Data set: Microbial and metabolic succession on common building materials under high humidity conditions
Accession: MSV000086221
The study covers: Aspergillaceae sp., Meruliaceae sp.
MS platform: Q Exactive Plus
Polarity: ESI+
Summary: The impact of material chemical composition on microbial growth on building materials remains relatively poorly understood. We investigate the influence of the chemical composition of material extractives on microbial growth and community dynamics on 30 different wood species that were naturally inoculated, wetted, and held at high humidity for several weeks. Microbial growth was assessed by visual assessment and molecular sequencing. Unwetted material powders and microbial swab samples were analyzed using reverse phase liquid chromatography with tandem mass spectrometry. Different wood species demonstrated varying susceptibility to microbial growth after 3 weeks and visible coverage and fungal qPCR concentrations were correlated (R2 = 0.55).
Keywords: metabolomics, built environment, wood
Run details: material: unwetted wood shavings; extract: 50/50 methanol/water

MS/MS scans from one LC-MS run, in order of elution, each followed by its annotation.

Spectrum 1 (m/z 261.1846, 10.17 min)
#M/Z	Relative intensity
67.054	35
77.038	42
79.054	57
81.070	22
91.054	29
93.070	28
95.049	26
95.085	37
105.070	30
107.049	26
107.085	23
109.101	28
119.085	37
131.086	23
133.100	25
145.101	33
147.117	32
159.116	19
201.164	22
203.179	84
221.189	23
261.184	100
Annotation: Ion formula C17H25O2+; adduct and structure open. (p = 1.00).
Peaks:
261.184 C17H25O2+ precursor
203.179 C15H23+
201.164 C15H21+
159.116 C12H15+
147.117 C11H15+
145.101 C11H13+
133.100 C10H13+
131.086 C10H11+
119.085 C9H11+
109.101 C8H13+
107.085 C8H11+
107.049 C7H7O+
105.070 C8H9+
95.085 C7H11+
95.049 C6H7O+
93.070 C7H9+
91.054 C7H7+
81.070 C6H9+
79.054 C6H7+
77.038 C6H5+
67.054 C5H7+

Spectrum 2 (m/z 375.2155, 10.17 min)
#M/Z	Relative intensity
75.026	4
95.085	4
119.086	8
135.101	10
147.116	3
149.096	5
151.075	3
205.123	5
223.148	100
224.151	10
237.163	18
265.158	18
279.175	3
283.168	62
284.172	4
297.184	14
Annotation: Ion formula C22H31O5+; adduct and structure open. (p = 0.99).
Peaks:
297.184 C20H25O2+
283.168 C19H23O2+
265.158 C19H21O+
237.163 C18H21+
223.148 C17H19+
205.123 C13H17O2+
149.096 C10H13O+
135.101 C6H15O3+
119.086 C9H11+

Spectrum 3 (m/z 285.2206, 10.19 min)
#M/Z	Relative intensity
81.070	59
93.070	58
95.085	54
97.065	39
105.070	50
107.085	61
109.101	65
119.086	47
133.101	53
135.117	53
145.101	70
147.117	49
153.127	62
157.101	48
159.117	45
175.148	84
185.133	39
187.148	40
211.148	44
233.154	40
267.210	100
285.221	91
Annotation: Ion formula C20H29O+; adduct and structure open. (p = 1.00).
Peaks:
285.221 C20H29O+ precursor
267.210 C20H27+
211.148 C16H19+
187.148 C14H19+
185.133 C14H17+
175.148 C13H19+
159.117 C12H15+
157.101 C12H13+
153.127 C10H17O+
147.117 C11H15+
145.101 C11H13+
135.117 C10H15+
133.101 C10H13+
119.086 C9H11+
109.101 C8H13+
107.085 C8H11+
105.070 C8H9+
97.065 C6H9O+
95.085 C7H11+
93.070 C7H9+
81.070 C6H9+

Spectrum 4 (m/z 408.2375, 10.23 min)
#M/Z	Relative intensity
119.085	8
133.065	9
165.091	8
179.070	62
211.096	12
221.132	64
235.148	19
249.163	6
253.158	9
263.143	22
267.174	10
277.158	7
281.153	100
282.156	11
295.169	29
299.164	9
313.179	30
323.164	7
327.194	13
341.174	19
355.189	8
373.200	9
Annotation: Ion C22H34NO6+, likely [M+NH4]+ of C22H30O6; structure open. (p = 0.95).
Ranked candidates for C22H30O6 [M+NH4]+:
0.15 COC(=O)CC(O)CC(O)C=Cc1c(C)ccc2c1C(OC(C)=O)CC(C)C2
0.85 other
Peaks:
373.200 C22H29O5+
355.189 C22H27O4+
341.174 C21H25O4+
327.194 C21H27O3+
323.164 C21H23O3+
313.179 C20H25O3+
299.164 C19H23O3+
295.169 C20H23O2+
281.153 C19H21O2+
277.158 C20H21O+
267.174 C19H23O+
263.143 C19H19O+
249.163 C19H21+
221.132 C17H17+
211.096 C11H15O4+
179.070 C10H11O3+
165.091 C10H13O2+
133.065 C9H9O+
119.085 C9H11+

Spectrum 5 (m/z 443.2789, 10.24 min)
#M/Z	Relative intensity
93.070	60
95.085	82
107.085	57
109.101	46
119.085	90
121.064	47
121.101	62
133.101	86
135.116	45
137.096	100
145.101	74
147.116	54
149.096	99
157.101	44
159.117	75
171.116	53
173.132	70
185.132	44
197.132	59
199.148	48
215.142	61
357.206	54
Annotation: Ion formula C27H39O5+; adduct and structure open. (p = 1.00).
Peaks:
357.206 C22H29O4+
215.142 C15H19O+
199.148 C15H19+
197.132 C15H17+
185.132 C14H17+
173.132 C13H17+
171.116 C13H15+
159.117 C12H15+
157.101 C12H13+
149.096 C10H13O+
147.116 C11H15+
145.101 C11H13+
137.096 C9H13O+
135.116 C10H15+
133.101 C10H13+
121.101 C9H13+
121.064 C8H9O+
119.085 C9H11+
109.101 C8H13+
107.085 C8H11+
95.085 C7H11+
93.070 C7H9+

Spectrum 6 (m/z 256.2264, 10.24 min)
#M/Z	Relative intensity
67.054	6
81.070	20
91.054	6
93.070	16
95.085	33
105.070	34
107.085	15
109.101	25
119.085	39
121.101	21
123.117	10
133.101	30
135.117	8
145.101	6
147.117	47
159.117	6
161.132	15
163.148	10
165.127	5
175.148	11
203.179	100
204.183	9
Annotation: Ion C15H30NO2+, likely [M+NH4]+ of C15H26O2; structure open. (p = 0.90).
Peaks:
203.179 C15H23+
175.148 C13H19+
163.148 C12H19+
161.132 C12H17+
135.117 C10H15+
133.101 C10H13+
123.117 C9H15+
121.101 C9H13+
119.085 C9H11+
109.101 C8H13+
107.085 C8H11+
105.070 C8H9+
95.085 C7H11+
93.070 C7H9+
91.054 C7H7+
81.070 C6H9+
67.054 C5H7+

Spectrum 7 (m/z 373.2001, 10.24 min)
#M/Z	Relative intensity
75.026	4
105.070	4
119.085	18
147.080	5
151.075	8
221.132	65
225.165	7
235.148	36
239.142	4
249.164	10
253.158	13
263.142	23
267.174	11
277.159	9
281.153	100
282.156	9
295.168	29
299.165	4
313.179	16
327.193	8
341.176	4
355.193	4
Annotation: Ion formula C22H29O5+; adduct and structure open. (p = 0.99).
Peaks:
313.179 C20H25O3+
299.165 C19H23O3+
295.168 C20H23O2+
281.153 C19H21O2+
277.159 C20H21O+
267.174 C19H23O+
263.142 C19H19O+
253.158 C18H21O+
249.164 C19H21+
239.142 C17H19O+
235.148 C18H19+
221.132 C17H17+
151.075 C9H11O2+
147.080 C10H11O+
119.085 C9H11+
105.070 C8H9+

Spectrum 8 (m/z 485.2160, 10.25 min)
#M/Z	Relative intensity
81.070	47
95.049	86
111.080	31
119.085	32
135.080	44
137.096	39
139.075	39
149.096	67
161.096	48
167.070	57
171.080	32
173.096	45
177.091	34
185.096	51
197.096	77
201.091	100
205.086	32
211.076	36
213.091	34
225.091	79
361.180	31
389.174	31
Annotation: Best ion formula, uncertain: C27H33O8+. (p = 0.89).
Peaks:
389.174 C25H25O4+
361.180 C24H25O3+
225.091 C15H13O2+
213.091 C14H13O2+
211.076 C14H11O2+
205.086 C12H13O3+
201.091 C13H13O2+
197.096 C14H13O+
185.096 C13H13O+
177.091 C11H13O2+
173.096 C12H13O+
171.080 C12H11O+
167.070 C9H11O3+
161.096 C11H13O+
149.096 C10H13O+
139.075 C8H11O2+
137.096 C9H13O+
135.080 C9H11O+
119.085 C9H11+
111.080 C7H11O+
95.049 C6H7O+
81.070 C6H9+

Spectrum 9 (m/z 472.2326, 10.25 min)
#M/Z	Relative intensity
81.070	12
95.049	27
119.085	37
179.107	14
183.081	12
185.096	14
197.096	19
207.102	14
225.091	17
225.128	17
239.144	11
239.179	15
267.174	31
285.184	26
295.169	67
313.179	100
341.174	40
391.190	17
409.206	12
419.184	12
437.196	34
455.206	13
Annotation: Best ion formula, uncertain: C26H34NO7+. (p = 0.84).
Peaks:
455.206 C26H31O7+
437.196 C26H29O6+
419.184 C26H27O5+
391.190 C25H27O4+
341.174 C21H25O4+
313.179 C20H25O3+
295.169 C20H23O2+
285.184 C19H25O2+
267.174 C19H23O+
239.179 C18H23+
239.144 C17H19O+
225.128 C16H17O+
225.091 C15H13O2+
207.102 C12H15O3+
197.096 C14H13O+
185.096 C13H13O+
183.081 C13H11O+
179.107 C11H15O2+
119.085 C9H11+
95.049 C6H7O+
81.070 C6H9+

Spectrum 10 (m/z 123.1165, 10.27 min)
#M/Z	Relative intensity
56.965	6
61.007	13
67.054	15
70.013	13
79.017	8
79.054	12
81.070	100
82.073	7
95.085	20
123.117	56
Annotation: Ion formula C9H15+; adduct and structure open. (p = 1.00).
Peaks:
123.117 C9H15+ precursor
95.085 C7H11+
81.070 C6H9+
79.054 C6H7+
67.054 C5H7+

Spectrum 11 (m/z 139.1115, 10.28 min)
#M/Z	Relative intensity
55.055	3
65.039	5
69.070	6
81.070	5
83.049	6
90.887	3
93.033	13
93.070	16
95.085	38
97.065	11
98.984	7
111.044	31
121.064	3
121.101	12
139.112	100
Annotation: Ion formula C9H15O+; adduct and structure open. (p = 1.00).
Peaks:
139.112 C9H15O+ precursor
121.101 C9H13+
97.065 C6H9O+
95.085 C7H11+
93.070 C7H9+
83.049 C5H7O+
81.070 C6H9+
69.070 C5H9+
65.039 C5H5+
55.055 C4H7+

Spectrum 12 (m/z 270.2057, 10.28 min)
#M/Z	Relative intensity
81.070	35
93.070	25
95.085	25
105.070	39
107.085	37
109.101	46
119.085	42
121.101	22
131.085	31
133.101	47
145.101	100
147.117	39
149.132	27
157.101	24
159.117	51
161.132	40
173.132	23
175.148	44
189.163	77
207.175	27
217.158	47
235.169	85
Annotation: Ion C15H28NO3+, likely [M+NH4]+ of C15H24O3; structure open. (p = 0.94).
Peaks:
235.169 C15H23O2+
217.158 C15H21O+
207.175 C14H23O+
189.163 C14H21+
175.148 C13H19+
173.132 C13H17+
161.132 C12H17+
159.117 C12H15+
157.101 C12H13+
149.132 C11H17+
147.117 C11H15+
145.101 C11H13+
133.101 C10H13+
131.085 C10H11+
121.101 C9H13+
119.085 C9H11+
109.101 C8H13+
107.085 C8H11+
105.070 C8H9+
95.085 C7H11+
93.070 C7H9+
81.070 C6H9+

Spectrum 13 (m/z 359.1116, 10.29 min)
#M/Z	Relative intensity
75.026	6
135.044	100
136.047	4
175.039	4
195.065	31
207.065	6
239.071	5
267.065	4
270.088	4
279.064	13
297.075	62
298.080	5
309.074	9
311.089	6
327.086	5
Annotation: Ion C19H19O7+, likely [M+H]+ of C19H18O7; structure open. (p = 0.88).
Ranked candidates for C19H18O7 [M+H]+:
0.43 COC(=O)c1cc(OC)c2c(c1)C(CO)C(c1ccc3c(c1)OCO3)O2
0.57 other
Peaks:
327.086 C18H15O6+
297.075 C17H13O5+
279.064 C17H11O4+
239.071 C15H11O3+
207.065 C11H11O4+
195.065 C10H11O4+
175.039 C10H7O3+
135.044 C8H7O2+

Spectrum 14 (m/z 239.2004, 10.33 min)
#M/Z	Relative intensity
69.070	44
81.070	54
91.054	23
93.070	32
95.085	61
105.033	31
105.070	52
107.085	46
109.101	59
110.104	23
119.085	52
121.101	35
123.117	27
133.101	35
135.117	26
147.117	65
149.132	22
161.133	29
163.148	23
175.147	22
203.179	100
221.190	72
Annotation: Ion formula C15H27O2+; adduct and structure open. (p = 1.00).
Peaks:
221.190 C15H25O+
203.179 C15H23+
175.147 C13H19+
163.148 C12H19+
161.133 C12H17+
149.132 C11H17+
135.117 C10H15+
123.117 C9H15+
121.101 C9H13+
119.085 C9H11+
109.101 C8H13+
107.085 C8H11+
105.070 C8H9+
95.085 C7H11+
93.070 C7H9+
91.054 C7H7+
81.070 C6H9+
69.070 C5H9+

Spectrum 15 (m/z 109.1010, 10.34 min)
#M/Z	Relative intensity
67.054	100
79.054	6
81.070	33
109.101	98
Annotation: Ion formula C8H13+; adduct and structure open. (p = 1.00) Possibly an in-source product of 12.
Peaks:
109.101 C8H13+ precursor
81.070 C6H9+
79.054 C6H7+
67.054 C5H7+

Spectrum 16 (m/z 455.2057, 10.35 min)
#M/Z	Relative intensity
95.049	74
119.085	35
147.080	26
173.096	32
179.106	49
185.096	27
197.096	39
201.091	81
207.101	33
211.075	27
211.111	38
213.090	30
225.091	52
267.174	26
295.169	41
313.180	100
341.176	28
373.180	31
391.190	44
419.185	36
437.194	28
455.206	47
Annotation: Ion formula C26H31O7+; adduct and structure open. (p = 0.99).
Peaks:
455.206 C26H31O7+ precursor
437.194 C26H29O6+
419.185 C26H27O5+
391.190 C25H27O4+
373.180 C25H25O3+
341.176 C21H25O4+
313.180 C20H25O3+
295.169 C20H23O2+
267.174 C19H23O+
225.091 C15H13O2+
213.090 C14H13O2+
211.111 C15H15O+
211.075 C14H11O2+
207.101 C12H15O3+
201.091 C13H13O2+
197.096 C14H13O+
185.096 C13H13O+
179.106 C11H15O2+
173.096 C12H13O+
147.080 C10H11O+
119.085 C9H11+
95.049 C6H7O+

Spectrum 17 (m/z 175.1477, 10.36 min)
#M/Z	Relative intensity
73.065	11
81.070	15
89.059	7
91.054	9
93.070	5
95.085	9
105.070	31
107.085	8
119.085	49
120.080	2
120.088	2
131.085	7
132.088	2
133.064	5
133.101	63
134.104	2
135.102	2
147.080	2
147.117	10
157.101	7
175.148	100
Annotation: Ion formula C13H19+; adduct and structure open. (p = 1.00).
Ranked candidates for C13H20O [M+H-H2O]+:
0.12 2,5,5-trimethyl-1,3,6,7-tetrahydronaphthalen-2-ol, CC1(O)CC=C2C(=CCCC2(C)C)C1
0.03 CC1=CC2=CC(O)CC(C)(C)C2CC1 (in silico)
0.85 other
Peaks:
175.148 C13H19+ precursor
147.117 C11H15+
133.101 C10H13+
131.085 C10H11+
119.085 C9H11+
107.085 C8H11+
105.070 C8H9+
95.085 C7H11+
93.070 C7H9+
91.054 C7H7+
81.070 C6H9+

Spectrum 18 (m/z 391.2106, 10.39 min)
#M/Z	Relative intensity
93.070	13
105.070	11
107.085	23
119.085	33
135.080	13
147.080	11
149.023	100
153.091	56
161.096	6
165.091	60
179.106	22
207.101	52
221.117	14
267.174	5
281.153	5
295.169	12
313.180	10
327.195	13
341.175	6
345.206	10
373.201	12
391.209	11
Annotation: Ion formula C22H31O6+; adduct and structure open. (p = 1.00).
Peaks:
391.209 C22H31O6+ precursor
373.201 C22H29O5+
345.206 C21H29O4+
341.175 C21H25O4+
327.195 C21H27O3+
313.180 C20H25O3+
295.169 C20H23O2+
281.153 C19H21O2+
267.174 C19H23O+
221.117 C13H17O3+
207.101 C12H15O3+
179.106 C11H15O2+
165.091 C10H13O2+
161.096 C11H13O+
153.091 C9H13O2+
149.023 C8H5O3+
147.080 C10H11O+
135.080 C9H11O+
119.085 C9H11+
107.085 C8H11+
105.070 C8H9+
93.070 C7H9+

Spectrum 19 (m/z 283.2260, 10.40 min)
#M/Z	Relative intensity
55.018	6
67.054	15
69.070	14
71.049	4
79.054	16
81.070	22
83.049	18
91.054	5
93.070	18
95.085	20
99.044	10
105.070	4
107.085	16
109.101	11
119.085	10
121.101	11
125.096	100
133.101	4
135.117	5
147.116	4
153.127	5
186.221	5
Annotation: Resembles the [M+H]+ spectrum of Chaulmoogric Acid (O=C(O)CCCCCCCCCCCCC1C=CCC1, m/z 281.2475); the precursor differs by +O -CH2. Ion C17H31O3+, neutral C17H30O3. The scaffold is a hypothesis.
Peaks:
147.116 C11H15+
135.117 C10H15+
133.101 C10H13+
125.096 C8H13O+
121.101 C9H13+
119.085 C9H11+
109.101 C8H13+
107.085 C8H11+
105.070 C8H9+
99.044 C5H7O2+
95.085 C7H11+
93.070 C7H9+
91.054 C7H7+
83.049 C5H7O+
81.070 C6H9+
79.054 C6H7+
71.049 C4H7O+
69.070 C5H9+
67.054 C5H7+
55.018 C3H3O+

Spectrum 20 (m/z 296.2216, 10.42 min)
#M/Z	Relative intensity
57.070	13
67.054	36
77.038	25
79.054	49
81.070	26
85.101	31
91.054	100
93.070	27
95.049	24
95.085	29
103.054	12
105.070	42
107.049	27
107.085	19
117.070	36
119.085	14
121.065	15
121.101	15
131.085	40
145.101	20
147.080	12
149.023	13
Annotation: Ion formula C17H30NO3+; adduct and structure open. (p = 0.98).
Peaks:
147.080 C10H11O+
145.101 C11H13+
131.085 C10H11+
121.101 C9H13+
121.065 C8H9O+
119.085 C9H11+
117.070 C9H9+
107.085 C8H11+
107.049 C7H7O+
105.070 C8H9+
103.054 C8H7+
95.085 C7H11+
95.049 C6H7O+
93.070 C7H9+
91.054 C7H7+
85.101 C6H13+
81.070 C6H9+
79.054 C6H7+
77.038 C6H5+
67.054 C5H7+
57.070 C4H9+

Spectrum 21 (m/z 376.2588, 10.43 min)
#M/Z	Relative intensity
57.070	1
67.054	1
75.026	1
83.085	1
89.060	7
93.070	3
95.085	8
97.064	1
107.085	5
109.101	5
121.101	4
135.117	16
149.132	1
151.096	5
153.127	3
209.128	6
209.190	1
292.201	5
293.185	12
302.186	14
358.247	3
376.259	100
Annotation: Ion C21H34N3O3+, likely [M+H]+ of C21H33N3O3; structure open. (p = 0.96).
Ranked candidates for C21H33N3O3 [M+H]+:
0.39 CC(C)(C)C(=O)Nc1cc(NC(=O)C(C)(C)C)cc(NC(=O)C(C)(C)C)c1
0.05 N-[3,5-bis(2-methylbutanoylamino)phenyl]-2-methylbutanamide, CCC(C)C(=O)Nc1cc(NC(=O)C(C)CC)cc(NC(=O)C(C)CC)c1
0.56 other
Peaks:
376.259 C21H34N3O3+ precursor
358.247 C21H32N3O2+
302.186 C17H24N3O2+
293.185 C16H25N2O3+
292.201 C16H26N3O2+
209.190 C14H25O+
209.128 C11H17N2O2+
153.127 C10H17O+
149.132 C11H17+
135.117 C10H15+
121.101 C9H13+
109.101 C8H13+
107.085 C8H11+
97.064 C6H9O+
95.085 C7H11+
93.070 C7H9+
83.085 C6H11+
67.054 C5H7+
57.070 C4H9+

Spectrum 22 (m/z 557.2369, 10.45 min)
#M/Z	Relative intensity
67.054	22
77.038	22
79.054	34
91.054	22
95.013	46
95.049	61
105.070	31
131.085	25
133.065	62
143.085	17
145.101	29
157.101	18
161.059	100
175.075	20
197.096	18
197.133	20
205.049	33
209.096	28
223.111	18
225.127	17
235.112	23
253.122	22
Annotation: Ion formula C30H37O10+; adduct and structure open. (p = 1.00).
Peaks:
253.122 C17H17O2+
235.112 C17H15O+
225.127 C16H17O+
223.111 C16H15O+
209.096 C15H13O+
205.049 C11H9O4+
197.133 C15H17+
197.096 C14H13O+
175.075 C11H11O2+
161.059 C10H9O2+
157.101 C12H13+
145.101 C11H13+
143.085 C11H11+
133.065 C9H9O+
131.085 C10H11+
105.070 C8H9+
95.049 C6H7O+
95.013 C5H3O2+
91.054 C7H7+
79.054 C6H7+
77.038 C6H5+
67.054 C5H7+

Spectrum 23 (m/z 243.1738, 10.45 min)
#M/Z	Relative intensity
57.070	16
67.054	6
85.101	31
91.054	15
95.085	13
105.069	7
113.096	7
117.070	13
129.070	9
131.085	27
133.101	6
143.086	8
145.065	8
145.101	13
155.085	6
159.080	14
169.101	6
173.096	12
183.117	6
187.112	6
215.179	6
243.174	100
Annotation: Ion formula C17H23O+; adduct and structure open. (p = 1.00).
Peaks:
243.174 C17H23O+ precursor
215.179 C16H23+
187.112 C13H15O+
183.117 C14H15+
173.096 C12H13O+
169.101 C13H13+
159.080 C11H11O+
155.085 C12H11+
145.101 C11H13+
145.065 C10H9O+
143.086 C11H11+
133.101 C10H13+
131.085 C10H11+
129.070 C10H9+
117.070 C9H9+
113.096 C7H13O+
105.069 C8H9+
95.085 C7H11+
91.054 C7H7+
85.101 C6H13+
67.054 C5H7+
57.070 C4H9+

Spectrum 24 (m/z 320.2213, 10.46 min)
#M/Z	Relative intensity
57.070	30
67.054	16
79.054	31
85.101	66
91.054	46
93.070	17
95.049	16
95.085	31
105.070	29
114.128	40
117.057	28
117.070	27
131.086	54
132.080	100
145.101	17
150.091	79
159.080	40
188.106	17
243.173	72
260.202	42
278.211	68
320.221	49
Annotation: Ion formula C19H30NO3+; adduct and structure open. (p = 0.98).
Peaks:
320.221 C19H30NO3+ precursor
278.211 C17H28NO2+
243.173 C17H23O+
188.106 C12H14NO+
159.080 C11H11O+
150.091 C9H12NO+
145.101 C11H13+
132.080 C9H10N+
131.086 C10H11+
117.070 C9H9+
117.057 C8H7N+•
114.128 C7H16N+
105.070 C8H9+
95.085 C7H11+
95.049 C6H7O+
93.070 C7H9+
91.054 C7H7+
85.101 C6H13+
79.054 C6H7+
67.054 C5H7+
57.070 C4H9+

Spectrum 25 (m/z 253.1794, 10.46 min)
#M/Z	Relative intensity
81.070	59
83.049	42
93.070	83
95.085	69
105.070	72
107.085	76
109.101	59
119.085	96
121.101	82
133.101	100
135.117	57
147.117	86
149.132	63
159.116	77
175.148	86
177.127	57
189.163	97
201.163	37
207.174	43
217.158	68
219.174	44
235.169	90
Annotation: Ion C15H25O3+, likely [M+H]+ of C15H24O3; structure open. (p = 0.86).
Peaks:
235.169 C15H23O2+
217.158 C15H21O+
207.174 C14H23O+
189.163 C14H21+
177.127 C12H17O+
175.148 C13H19+
159.116 C12H15+
149.132 C11H17+
147.117 C11H15+
135.117 C10H15+
133.101 C10H13+
121.101 C9H13+
119.085 C9H11+
109.101 C8H13+
107.085 C8H11+
105.070 C8H9+
95.085 C7H11+
93.070 C7H9+
83.049 C5H7O+
81.070 C6H9+
